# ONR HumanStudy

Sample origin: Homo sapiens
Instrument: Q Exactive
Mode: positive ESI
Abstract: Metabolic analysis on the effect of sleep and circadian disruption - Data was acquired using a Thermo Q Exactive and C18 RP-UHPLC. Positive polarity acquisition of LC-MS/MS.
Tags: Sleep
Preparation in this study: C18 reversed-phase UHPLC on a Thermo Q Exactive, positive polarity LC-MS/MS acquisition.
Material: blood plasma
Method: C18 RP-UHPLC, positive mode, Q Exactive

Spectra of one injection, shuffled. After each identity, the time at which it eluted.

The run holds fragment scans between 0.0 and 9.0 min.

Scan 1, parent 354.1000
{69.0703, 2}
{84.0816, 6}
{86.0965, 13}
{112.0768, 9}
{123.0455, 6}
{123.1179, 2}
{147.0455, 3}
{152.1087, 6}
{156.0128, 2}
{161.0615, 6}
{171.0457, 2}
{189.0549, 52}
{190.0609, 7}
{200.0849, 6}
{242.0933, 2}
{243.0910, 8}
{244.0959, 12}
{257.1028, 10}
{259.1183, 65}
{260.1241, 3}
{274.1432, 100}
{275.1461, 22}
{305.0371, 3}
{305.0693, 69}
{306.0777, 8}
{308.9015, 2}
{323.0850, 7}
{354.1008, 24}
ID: Ion C16H20NO6S+, likely [M+H]+ of C16H19NO6S; structure open. It comes off at 3.4 min.
Chance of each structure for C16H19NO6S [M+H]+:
- O=C(C=CC=Cc1ccc(O)c(OS(=O)(=O)O)c1)N1CCCCC1 (in silico) (10%)
- not listed (90%)

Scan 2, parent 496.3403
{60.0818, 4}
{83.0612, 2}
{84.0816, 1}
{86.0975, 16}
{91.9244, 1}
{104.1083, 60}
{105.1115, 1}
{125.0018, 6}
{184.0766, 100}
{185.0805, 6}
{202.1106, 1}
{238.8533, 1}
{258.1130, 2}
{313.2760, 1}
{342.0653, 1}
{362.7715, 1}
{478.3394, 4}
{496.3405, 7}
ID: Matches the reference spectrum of LPC 16:0: C24H51NO7P, ion [M]+. It comes off at 4.8 min.

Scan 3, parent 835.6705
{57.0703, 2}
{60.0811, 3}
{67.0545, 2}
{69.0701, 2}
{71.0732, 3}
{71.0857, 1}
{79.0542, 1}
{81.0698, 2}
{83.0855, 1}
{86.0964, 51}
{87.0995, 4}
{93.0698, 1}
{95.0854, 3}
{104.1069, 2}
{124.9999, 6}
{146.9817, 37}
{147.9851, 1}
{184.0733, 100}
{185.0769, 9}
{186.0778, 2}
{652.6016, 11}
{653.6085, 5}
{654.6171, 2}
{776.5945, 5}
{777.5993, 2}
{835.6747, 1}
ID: Composition C47H93N2NaO6P+; not identified further. It comes off at 7.7 min.

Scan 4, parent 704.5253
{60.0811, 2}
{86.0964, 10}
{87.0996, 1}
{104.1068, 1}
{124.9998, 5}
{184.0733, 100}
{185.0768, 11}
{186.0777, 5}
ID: [M+H]+ of PC 30:1, C38H74NO8P (rule-based lipid annotation). It comes off at 5.6 min.

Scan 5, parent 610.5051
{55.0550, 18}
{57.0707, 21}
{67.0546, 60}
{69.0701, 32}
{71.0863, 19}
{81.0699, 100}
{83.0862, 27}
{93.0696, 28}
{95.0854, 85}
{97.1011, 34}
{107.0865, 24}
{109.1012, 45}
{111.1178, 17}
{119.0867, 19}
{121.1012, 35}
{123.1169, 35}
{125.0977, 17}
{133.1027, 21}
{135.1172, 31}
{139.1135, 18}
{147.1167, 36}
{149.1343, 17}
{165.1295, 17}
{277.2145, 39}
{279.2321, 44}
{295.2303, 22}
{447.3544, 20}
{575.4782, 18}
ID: Composition C36H68NO6+; not identified further. It comes off at 5.7 min.

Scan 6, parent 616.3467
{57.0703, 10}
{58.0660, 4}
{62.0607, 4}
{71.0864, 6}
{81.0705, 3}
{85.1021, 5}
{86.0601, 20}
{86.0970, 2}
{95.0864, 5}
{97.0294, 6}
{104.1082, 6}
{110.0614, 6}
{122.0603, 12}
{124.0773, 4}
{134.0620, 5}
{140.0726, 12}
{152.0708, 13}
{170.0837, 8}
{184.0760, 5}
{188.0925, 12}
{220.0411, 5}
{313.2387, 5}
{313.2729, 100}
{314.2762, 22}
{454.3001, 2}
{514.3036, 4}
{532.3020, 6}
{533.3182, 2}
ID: Ion C27H55NO12P+, likely [M+H]+ of C27H54NO12P; structure open. It comes off at 5.0 min.

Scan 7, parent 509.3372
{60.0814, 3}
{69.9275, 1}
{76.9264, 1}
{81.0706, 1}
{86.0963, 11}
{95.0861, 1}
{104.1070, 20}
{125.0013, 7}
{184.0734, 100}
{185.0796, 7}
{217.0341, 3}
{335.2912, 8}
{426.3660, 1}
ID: Composition C24H50N2O7P+; not identified further. It comes off at 4.9 min.
Chance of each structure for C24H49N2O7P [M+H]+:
- CCCCCCCCCCCCCCCC(=O)NC(COP(=O)([O-])OCC[N+](C)(C)C)C(=O)O (14%)
- not listed (86%)

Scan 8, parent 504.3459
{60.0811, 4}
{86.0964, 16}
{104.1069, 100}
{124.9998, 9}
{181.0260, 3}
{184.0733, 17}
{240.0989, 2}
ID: Ion C26H51NO6P+, likely [M+H]+ of C26H50NO6P; structure open. It comes off at 5.2 min.

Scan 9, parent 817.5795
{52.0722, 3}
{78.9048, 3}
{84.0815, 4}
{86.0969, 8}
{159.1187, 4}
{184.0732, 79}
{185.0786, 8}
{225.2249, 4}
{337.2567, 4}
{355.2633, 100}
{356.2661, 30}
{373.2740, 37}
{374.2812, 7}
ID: [2M+H]+ of C24H40O5. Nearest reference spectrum cholic acid, CC(CCC(=O)O)C1CCC2C3C(O)CC4CC(O)CCC4(C)C3CC(O)C12C; the fit is partial, so an isomer is as likely. The isomer Cygnocholic acid (CC(CCC(=O)O)C1CC(O)C2C3C(O)CC4CC(O)CCC4(C)C3CCC12C) fits about as well. It comes off at 4.3 min.

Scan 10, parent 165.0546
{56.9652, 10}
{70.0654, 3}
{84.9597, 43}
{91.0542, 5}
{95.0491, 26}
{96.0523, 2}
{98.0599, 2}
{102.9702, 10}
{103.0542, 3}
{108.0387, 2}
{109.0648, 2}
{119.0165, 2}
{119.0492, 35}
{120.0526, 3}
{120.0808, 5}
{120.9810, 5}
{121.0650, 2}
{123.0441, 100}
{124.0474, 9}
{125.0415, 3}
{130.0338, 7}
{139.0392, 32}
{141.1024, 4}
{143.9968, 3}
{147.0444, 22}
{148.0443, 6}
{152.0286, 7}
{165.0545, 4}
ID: Composition C9H9O3+; not identified further. It comes off at 0.4 min.

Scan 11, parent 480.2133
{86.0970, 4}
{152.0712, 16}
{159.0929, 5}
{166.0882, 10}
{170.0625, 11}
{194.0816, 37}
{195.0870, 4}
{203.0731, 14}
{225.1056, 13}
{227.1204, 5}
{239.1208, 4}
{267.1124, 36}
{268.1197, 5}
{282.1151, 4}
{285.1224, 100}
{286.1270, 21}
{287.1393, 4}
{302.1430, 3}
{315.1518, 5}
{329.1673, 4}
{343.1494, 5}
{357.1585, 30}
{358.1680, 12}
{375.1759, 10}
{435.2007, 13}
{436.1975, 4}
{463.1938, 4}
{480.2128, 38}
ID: Ion C26H30N3O6+, likely [M+H]+ of C26H29N3O6; structure open. It comes off at 2.3 min.
Chance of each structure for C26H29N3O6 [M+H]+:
- C=CC1=C(C)C(=Cc2[nH]c(Cc3[nH]c(C=O)c(C)c3CCC(=O)O)c(CCC(=O)O)c2C)NC1=O (11%)
- C=CC1=C(C)C(=O)NC1=Cc1[nH]c(Cc2[nH]c(C=O)c(C)c2CCC(=O)O)c(CCC(=O)O)c1C (9%)
- not listed (80%)

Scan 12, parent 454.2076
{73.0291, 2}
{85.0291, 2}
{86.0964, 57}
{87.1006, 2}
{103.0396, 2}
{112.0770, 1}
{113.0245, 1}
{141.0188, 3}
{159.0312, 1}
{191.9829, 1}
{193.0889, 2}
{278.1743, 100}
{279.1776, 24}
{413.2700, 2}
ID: Ion C22H32NO9+, likely [M+H]+ of C22H31NO9; structure open. It comes off at 2.9 min.
Chance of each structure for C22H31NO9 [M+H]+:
- O=C(O)C1OC(Oc2cc(CCCCC(=O)N3CCCCC3)ccc2O)C(O)C(O)C1O (in silico) (12%)
- O=C(O)C1OC(Oc2ccc(CCCCC(=O)N3CCCCC3)cc2O)C(O)C(O)C1O (in silico) (10%)
- not listed (78%)

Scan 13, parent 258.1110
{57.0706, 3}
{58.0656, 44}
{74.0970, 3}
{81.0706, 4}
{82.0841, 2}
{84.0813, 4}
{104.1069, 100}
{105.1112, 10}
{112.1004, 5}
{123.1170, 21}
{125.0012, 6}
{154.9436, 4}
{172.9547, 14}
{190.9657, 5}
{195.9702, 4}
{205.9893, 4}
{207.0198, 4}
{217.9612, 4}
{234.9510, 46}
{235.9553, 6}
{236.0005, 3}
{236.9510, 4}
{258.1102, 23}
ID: Composition C8H21NO6P+; not identified further. Likely class: Glycerophospholipids. It comes off at 0.6 min.

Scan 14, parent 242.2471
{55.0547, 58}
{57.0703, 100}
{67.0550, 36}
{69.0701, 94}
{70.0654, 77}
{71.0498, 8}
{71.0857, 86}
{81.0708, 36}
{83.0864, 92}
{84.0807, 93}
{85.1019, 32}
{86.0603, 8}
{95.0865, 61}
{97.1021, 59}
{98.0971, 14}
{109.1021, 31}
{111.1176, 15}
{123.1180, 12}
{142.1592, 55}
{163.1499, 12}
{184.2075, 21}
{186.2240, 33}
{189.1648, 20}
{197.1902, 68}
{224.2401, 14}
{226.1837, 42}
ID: C15H31NO, [M+H]+: CCCCCCCCCCCCCC(=O)CN or an isomer (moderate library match). Chain isomers are possible. It comes off at 5.7 min.

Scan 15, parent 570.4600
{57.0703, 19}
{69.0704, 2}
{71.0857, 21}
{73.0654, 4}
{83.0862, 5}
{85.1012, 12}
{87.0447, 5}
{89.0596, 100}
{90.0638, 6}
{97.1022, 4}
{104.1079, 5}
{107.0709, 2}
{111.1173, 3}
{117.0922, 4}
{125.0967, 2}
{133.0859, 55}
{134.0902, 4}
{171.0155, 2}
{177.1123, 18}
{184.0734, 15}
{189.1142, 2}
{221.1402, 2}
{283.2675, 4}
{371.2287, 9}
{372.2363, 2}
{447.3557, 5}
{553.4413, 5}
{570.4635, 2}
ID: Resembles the [M+NH4]+ spectrum of Polidocanol (CCCCCCCCCCCCOCCOCCOCCOCCOCCOCCOCCOCCOCCO, m/z 600.4681); the precursor differs by -CH2O. Ion C29H64NO9+, neutral C29H60O9. The formula is firmer than the structure. It comes off at 5.5 min.

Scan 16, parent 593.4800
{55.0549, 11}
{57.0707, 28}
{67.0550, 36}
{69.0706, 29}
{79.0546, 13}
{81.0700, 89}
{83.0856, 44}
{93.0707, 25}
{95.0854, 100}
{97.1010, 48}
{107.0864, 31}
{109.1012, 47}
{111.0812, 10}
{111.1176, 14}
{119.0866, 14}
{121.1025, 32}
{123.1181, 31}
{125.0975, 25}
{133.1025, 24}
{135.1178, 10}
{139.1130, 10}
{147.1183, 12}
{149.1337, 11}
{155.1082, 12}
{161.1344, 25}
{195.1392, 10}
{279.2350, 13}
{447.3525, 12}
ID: Composition C36H65O6+; not identified further. It comes off at 5.8 min.

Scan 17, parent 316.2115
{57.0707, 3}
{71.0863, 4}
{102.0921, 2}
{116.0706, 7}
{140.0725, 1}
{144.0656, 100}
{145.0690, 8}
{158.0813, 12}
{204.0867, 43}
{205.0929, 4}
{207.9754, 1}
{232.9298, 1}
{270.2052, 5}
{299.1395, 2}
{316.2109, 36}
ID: Level 3: related to the [M+H]+ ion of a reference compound, CCCCCC(CC)NC(CCCC(=O)O)C(=O)O, with +C2H2O (+42.0106 Da). Formula C16H29NO5, [M+H]+. The formula is firmer than the structure. It comes off at 3.4 min.

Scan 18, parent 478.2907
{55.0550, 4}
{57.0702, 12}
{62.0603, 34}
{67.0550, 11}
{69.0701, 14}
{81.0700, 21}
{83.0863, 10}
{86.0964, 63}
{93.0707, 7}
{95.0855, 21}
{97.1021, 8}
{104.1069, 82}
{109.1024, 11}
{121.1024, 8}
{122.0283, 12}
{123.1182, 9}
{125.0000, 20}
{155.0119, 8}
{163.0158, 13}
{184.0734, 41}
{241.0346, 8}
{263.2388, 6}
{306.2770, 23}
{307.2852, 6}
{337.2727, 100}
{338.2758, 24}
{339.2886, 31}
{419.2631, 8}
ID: Composition C23H45NO7P+; not identified further. It comes off at 5.1 min.

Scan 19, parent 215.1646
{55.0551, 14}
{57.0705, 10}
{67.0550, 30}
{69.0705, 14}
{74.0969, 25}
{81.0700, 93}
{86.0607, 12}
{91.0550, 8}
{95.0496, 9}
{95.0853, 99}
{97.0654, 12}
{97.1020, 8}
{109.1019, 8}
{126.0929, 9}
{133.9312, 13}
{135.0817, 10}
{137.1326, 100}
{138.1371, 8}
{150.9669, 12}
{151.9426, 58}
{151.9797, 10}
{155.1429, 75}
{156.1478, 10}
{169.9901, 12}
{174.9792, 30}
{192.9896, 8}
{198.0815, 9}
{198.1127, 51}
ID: Ion C12H23O3+, likely [M+H]+ of C12H22O3; structure open. It comes off at 4.7 min.
Chance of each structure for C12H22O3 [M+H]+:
- CCCCCCC1CC(OC(C)=O)CO1 (40%)
- 9-oxodecyl acetate, CC(=O)CCCCCCCCOC(C)=O (4%)
- not listed (56%)

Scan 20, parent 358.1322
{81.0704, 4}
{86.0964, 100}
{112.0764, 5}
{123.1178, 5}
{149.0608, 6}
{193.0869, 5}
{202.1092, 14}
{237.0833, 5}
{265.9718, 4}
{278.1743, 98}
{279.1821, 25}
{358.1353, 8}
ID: Ion C16H24NO6S+, likely [M+H]+ of C16H23NO6S; structure open. It comes off at 3.3 min.
Chance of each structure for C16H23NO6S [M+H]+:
- Desmethyltetrahydropiperine sulfate, O=C(CCCCc1ccc(O)c(OS(=O)(=O)O)c1)N1CCCCC1 (50%)
- O=C(CCCCc1ccc(OS(=O)(=O)O)c(O)c1)N1CCCCC1 (in silico) (3%)
- not listed (47%)

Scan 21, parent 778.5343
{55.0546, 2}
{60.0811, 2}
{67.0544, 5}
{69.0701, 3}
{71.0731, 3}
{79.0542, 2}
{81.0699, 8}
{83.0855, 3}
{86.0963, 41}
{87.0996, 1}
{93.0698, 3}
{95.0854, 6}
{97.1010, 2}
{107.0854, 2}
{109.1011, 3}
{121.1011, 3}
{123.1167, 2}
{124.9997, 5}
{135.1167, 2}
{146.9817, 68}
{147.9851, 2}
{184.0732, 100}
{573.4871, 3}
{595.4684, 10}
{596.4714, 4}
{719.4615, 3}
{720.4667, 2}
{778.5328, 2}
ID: Composition C42H78NNaO8P+; not identified further. It comes off at 5.7 min.

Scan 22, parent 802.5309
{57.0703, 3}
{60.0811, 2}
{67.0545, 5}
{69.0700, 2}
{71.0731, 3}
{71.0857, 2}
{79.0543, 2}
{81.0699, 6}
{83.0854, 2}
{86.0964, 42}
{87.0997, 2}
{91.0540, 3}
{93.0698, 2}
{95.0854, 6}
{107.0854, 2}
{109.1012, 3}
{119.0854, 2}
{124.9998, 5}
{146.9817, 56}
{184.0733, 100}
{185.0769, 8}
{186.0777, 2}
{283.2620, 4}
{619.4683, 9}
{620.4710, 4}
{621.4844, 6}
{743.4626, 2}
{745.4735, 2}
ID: Composition C44H78NNaO8P+; not identified further. Likely class: Glycerophospholipids. It comes off at 5.7 min.
